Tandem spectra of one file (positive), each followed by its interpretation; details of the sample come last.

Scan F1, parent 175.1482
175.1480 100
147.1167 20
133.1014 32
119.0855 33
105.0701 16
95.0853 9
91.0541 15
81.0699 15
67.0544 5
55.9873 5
Composition C13H19+; not identified further. Confidence 1.00. tR 283 s.
Assigned peaks: m/z 67.0544 C5H7+ | m/z 81.0699 C6H9+ (C7H10 lost) | m/z 91.0541 C7H7+ (C6H12 lost) | m/z 95.0853 C7H11+ (C6H8 lost) | m/z 105.0701 C8H9+ (C5H10 lost) | m/z 119.0855 C9H11+ (C4H8 lost) | m/z 133.1014 C10H13+ (C3H6 lost) | m/z 147.1167 C11H15+ (C2H4 lost) | m/z 175.1480 C13H19+ precursor

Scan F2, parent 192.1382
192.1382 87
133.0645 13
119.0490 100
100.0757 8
Composition C12H18NO+; not identified further. Confidence 1.00. tR 268 s.
Assigned peaks: m/z 100.0757 C5H10NO+ (C7H8 lost) | m/z 119.0490 C8H7O+ (C4H11N lost) | m/z 133.0645 C9H9O+ (C3H9N lost) | m/z 192.1382 C12H18NO+ precursor

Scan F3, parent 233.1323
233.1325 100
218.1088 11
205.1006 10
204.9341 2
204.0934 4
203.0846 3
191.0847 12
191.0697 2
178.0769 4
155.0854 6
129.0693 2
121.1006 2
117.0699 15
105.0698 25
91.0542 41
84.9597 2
Composition C18H17+; not identified further. Confidence 1.00. tR 266 s.
Assigned peaks: m/z 91.0542 C7H7+ | m/z 105.0698 C8H9+ | m/z 117.0699 C9H9+ | m/z 129.0693 C10H9+ | m/z 155.0854 C12H11+ (C6H6 lost) | m/z 191.0847 C15H11+ (C3H6 lost) | m/z 203.0846 C16H11+ (C2H6 lost) | m/z 205.1006 C16H13+ (C2H4 lost) | m/z 218.1088 C17H14+• | m/z 233.1325 C18H17+ precursor

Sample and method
Instrument: Q Exactive
This injection: method: C18 reversed-phase, positive mode, Q Exactive DDA; run type: blank
Project: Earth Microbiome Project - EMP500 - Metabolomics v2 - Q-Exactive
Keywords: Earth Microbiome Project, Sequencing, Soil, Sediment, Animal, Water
